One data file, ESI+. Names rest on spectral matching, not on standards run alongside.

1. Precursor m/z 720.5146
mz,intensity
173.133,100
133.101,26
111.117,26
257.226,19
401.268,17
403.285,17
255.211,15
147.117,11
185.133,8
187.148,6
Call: Likely formula C45H66O6 ([M+NH4]+, ion C45H70NO6+). Retention 434 s.
Fragment ions: 111.117 C8H15+; 133.101 C10H13+; 147.117 C11H15+; 173.133 C13H17+; 185.133 C14H17+; 187.148 C14H19+; 255.211 C19H27+; 257.226 C19H29+; 401.268 C25H37O4+; 403.285 C25H39O4+
Chance of each structure for C45H66O6 [M+NH4]+: CC(C)C1=CCC2C(=C1)CCC1C(C)(C(=O)OCC(CO)(CO)COC(=O)C3(C)CCCC4(C)c5ccc(C(C)C)cc5CCC34)CCCC21C (in silico) (10%); none of these (90%)

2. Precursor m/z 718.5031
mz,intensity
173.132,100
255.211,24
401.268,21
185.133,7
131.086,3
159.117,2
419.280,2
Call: Likely formula C45H64O6 ([M+NH4]+, ion C45H68NO6+). Likely class: Prenol lipids. Retention 419 s.
Fragment ions: 173.132 C13H17+; 185.133 C14H17+; 255.211 C19H27+; 401.268 C25H37O4+
Chance of each structure for C45H64O6 [M+NH4]+: CC(C)c1ccc2c(c1)CCC1C(C)(C(=O)OCC(CO)(CO)COC(=O)C3(C)CCCC4(C)c5ccc(C(C)C)cc5CCC34)CCCC21C (47%); CC(C)c1ccc2c(c1)CCC1CC(C)(C(=O)OCC(CO)(CO)COC(=O)C3(C)CCC4(C)c5ccc(C(C)C)cc5CCC4C3)CCC21C (10%); CC(C)c1ccc2c(c1)CCC1C(C)C(C(=O)OCC(CO)(CO)COC(=O)C3(C)CCCC4(C)c5ccc(C(C)C)cc5CCC34)CCC21C (6%); none of these (37%)

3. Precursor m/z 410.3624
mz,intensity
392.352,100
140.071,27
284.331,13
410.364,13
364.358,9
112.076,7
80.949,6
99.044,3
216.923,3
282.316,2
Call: Likely formula C25H47NO3 ([M+H]+, ion C25H48NO3+). Likely class: Fatty Acyls. Retention 412 s.
Fragment ions: 112.076 C6H10NO+; 140.071 C7H10NO2+; 284.331 C19H42N+; 364.358 C24H46NO+ (loss of CH2O2); 392.352 C25H46NO2+ (loss of H2O); 410.364 precursor

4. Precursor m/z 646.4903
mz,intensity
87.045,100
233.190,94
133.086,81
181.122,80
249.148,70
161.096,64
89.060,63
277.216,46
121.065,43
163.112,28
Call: Likely formula C35H64O9 ([M+NH4]+, ion C35H68NO9+). Retention 343 s.
Fragment ions: 87.045 C4H7O2+; 121.065 C8H9O+; 161.096 C11H13O+; 163.112 C11H15O+; 181.122 C11H17O2+; 233.190 C16H25O+; 249.148 C15H21O3+; 277.216 C18H29O2+

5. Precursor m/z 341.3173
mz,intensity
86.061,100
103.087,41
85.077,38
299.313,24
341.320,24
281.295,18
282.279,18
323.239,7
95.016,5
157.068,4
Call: Likely formula C20H40N2O2 ([M+H]+, ion C20H41N2O2+). Retention 355 s.
Fragment ions: 85.077 C4H9N2+; 86.061 C4H8NO+; 103.087 C4H11N2O+; 281.295 C18H37N2+ (loss of C2H4O2); 282.279 C18H36NO+ (loss of C2H5NO); 341.320 precursor
Chance of each structure for C20H40N2O2 [M+H]+: CCCCCCCCCCCCCCCC(=O)NCCNC(C)=O (in silico) (20%); none of these (80%)

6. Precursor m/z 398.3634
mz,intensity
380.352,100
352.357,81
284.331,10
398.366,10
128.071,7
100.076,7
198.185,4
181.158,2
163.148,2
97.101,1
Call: Likely formula C24H47NO3 ([M+H]+, ion C24H48NO3+). Retention 401 s.
Fragment ions: 100.076 C5H10NO+; 128.071 C6H10NO2+; 284.331 C19H42N+; 352.357 C23H46NO+ (loss of CH2O2); 380.352 C24H46NO2+ (loss of H2O); 398.366 precursor
Chance of each structure for C24H47NO3 [M+H]+: CCCCCCCCCCCCCCCCCCN(C)C(=O)CCCC(=O)O (in silico) (23%); none of these (77%)

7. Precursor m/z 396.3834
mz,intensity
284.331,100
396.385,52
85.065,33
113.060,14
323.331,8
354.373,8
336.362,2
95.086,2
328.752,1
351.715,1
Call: Likely formula C25H49NO2 ([M+H]+, ion C25H50NO2+). Retention 444 s.
Fragment ions: 85.065 C5H9O+; 113.060 C6H9O2+; 284.331 C19H42N+; 323.331 C22H43O+ (loss of C3H7NO); 354.373 C23H48NO+ (loss of C2H2O); 396.385 precursor
Chance of each structure for C25H49NO2 [M+H]+: CCCCCCCCCCCCCCCCCCCNC(=O)CCCC(C)=O (in silico) (16%); none of these (84%)

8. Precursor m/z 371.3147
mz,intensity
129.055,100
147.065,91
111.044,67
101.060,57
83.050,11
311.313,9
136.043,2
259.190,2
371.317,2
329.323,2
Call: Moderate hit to Di(2-ethylhexyl) adipate, CCCCC(CC)COC(=O)CCCCC(=O)OCC(CC)CCCC; C22H42O4 as [M+H]+. The formula is firmer than the structure. Retention 392 s.
Fragment ions: 83.050 C5H7O+; 101.060 C5H9O2+; 111.044 C6H7O2+; 129.055 C6H9O3+; 147.065 C6H11O4+; 259.190 C14H27O4+; 371.317 precursor

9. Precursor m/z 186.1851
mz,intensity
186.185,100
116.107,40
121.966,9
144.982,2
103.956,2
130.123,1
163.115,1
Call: Likely formula C11H23NO ([M+H]+, ion C11H24NO+). Retention 344 s.
Fragment ions: 116.107 C6H14NO+ (loss of C5H10); 186.185 precursor
Chance of each structure for C11H23NO [M+H]+: 4-methyl-N-(2-methylbutyl)pentanamide, CCC(C)CNC(=O)CCC(C)C (18%); CCC(C)CNC(=O)C(C)C(C)C (in silico) (7%); N-[(2S)-2-methylbutyl]hexanamide, CCCCCC(=O)NCC(C)CC (3%); none of these (72%)

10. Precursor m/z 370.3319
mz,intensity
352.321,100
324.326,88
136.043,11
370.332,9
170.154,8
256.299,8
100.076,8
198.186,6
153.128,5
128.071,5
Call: Likely formula C22H43NO3 ([M+H]+, ion C22H44NO3+). Retention 375 s.
Fragment ions: 100.076 C5H10NO+; 128.071 C6H10NO2+; 153.128 C10H17O+; 170.154 C10H20NO+; 198.186 C12H24NO+; 324.326 C21H42NO+ (loss of CH2O2); 352.321 C22H42NO2+ (loss of H2O); 370.332 precursor
Chance of each structure for C22H43NO3 [M+H]+: CCCCCCCCCCCCCCCCCNC(=O)CCCC(=O)O (in silico) (10%); CCCCCCCCCCCCCCCCN(C)C(=O)CCCC(=O)O (in silico) (3%); none of these (87%)

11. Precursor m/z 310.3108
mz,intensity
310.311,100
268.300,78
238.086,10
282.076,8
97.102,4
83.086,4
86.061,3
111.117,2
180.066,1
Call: Ion formula C20H40NO+; adduct and structure open. Retention 415 s.
Fragment ions: 83.086 C6H11+; 86.061 C4H8NO+; 97.102 C7H13+; 268.300 C18H38N+ (loss of C2H2O); 310.311 precursor
Chance of each structure for C20H39NO [M+H]+: N-[(Z)-octadec-9-enyl]acetamide, CCCCCCCCC=CCCCCCCCCNC(C)=O (42%); none of these (58%)

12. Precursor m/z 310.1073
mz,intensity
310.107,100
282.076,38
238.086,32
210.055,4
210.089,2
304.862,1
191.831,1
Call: Tentative composition C18H16NO4+. Retention 402 s.
Fragment ions: 210.055 C13H8NO2+; 238.086 C15H12NO2+ (loss of C3H4O2); 282.076 C16H12NO4+ (loss of C2H4); 310.107 precursor

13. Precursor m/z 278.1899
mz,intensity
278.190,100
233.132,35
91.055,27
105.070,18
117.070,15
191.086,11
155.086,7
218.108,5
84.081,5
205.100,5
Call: Ion formula C20H24N+; adduct and structure open. Retention 349 s.
Fragment ions: 84.081 C5H10N+; 91.055 C7H7+; 105.070 C8H9+; 117.070 C9H9+; 155.086 C12H11+; 191.086 C15H11+ (loss of C5H13N); 233.132 C18H17+ (loss of C2H7N); 278.190 precursor

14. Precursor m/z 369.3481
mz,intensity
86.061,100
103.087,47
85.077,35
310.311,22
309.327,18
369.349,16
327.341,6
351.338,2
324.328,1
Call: Likely formula C22H44N2O2 ([M+H]+, ion C22H45N2O2+). Retention 382 s.
Fragment ions: 85.077 C4H9N2+; 86.061 C4H8NO+; 103.087 C4H11N2O+; 309.327 C20H41N2+ (loss of C2H4O2); 310.311 C20H40NO+ (loss of C2H5NO); 369.349 precursor
Chance of each structure for C22H44N2O2 [M+H]+: CCCCCCCCCCCCCCCCCC(=O)NCCNC(C)=O (in silico) (17%); none of these (83%)

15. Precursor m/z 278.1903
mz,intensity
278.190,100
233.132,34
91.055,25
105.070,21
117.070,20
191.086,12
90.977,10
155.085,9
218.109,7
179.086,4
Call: Amitriptyline, C20H23N, [M+H]+, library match (level 2). SMILES CN(C)CCC=C1c2ccccc2CCc2ccccc21. Retention 482 s.
Fragment ions: 91.055 C7H7+ benzyl/tropylium; 105.070 C8H9+; 117.070 C9H9+; 155.085 C12H11+; 179.086 C14H11+ (loss of C6H13N); 191.086 C15H11+ (loss of C5H13N); 218.109 C17H14+•; 233.132 C18H17+ (loss of C2H7N); 278.190 precursor

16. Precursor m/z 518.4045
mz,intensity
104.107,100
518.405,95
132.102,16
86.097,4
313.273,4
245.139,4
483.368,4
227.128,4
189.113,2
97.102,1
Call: Ion formula C28H56NO7+; adduct and structure open. Retention 366 s.
Fragment ions: 86.097 C5H12N+; 104.107 C5H14NO+; 132.102 C6H14NO2+; 313.273 C19H37O3+; 518.405 precursor

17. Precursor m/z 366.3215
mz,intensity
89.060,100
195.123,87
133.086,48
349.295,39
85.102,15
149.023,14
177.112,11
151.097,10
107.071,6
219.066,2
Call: Likely formula C19H40O5 ([M+NH4]+, ion C19H44NO5+). Likely class: Organooxygen compounds. Retention 365 s.
Fragment ions: 85.102 C6H13+; 107.071 C4H11O3+; 151.097 C6H15O4+; 195.123 C8H19O5+; 349.295 C19H41O5+ (loss of NH3)
Chance of each structure for C19H40O5 [M+NH4]+: 2-[2-[2-(2-undecoxyethoxy)ethoxy]ethoxy]ethanol, CCCCCCCCCCCOCCOCCOCCOCCO (49%); none of these (51%)

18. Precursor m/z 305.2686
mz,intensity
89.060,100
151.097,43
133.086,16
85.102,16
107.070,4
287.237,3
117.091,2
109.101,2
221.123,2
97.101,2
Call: Ion formula C17H37O4+; adduct and structure open. Retention 365 s.
Fragment ions: 85.102 C6H13+; 151.097 C6H15O4+

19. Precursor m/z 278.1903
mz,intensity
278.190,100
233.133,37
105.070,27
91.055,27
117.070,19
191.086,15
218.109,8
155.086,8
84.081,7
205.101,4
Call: C20H23N, seen as [M+H]+. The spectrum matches Amitriptyline, C(C=C1c2ccccc2CCc2ccccc21)CN(C)C (MSI level 2). Retention 438 s.
Fragment ions: 84.081 C5H10N+; 91.055 C7H7+ benzyl/tropylium; 105.070 C8H9+; 117.070 C9H9+; 155.086 C12H11+; 191.086 C15H11+ (loss of C5H13N); 205.101 C16H13+ (*C=C1c2ccccc2CCc2ccccc21); 218.109 C17H14+•; 233.133 C18H17+ (loss of C2H7N); 278.190 precursor

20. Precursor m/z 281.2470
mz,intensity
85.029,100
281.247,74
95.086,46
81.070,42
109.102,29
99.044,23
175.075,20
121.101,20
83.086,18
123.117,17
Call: Likely formula C18H32O2 ([M+H]+, ion C18H33O2+). Retention 351 s.
Fragment ions: 81.070 C6H9+; 83.086 C6H11+; 85.029 C4H5O2+; 95.086 C7H11+; 99.044 C5H7O2+; 109.102 C8H13+; 121.101 C9H13+; 123.117 C9H15+; 281.247 precursor
Chance of each structure for C18H32O2 [M+H]+: CCCCCCCCCCCCC1CC(=O)C=C(C)O1 (in silico) (14%); 5,5-dihexylcyclohexane-1,3-dione, CCCCCCC1(CCCCCC)CC(=O)CC(=O)C1 (4%); none of these (82%)

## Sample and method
Mass spectrometer: Q Exactive
Method: positive mode
Run type: pooled QC
Title: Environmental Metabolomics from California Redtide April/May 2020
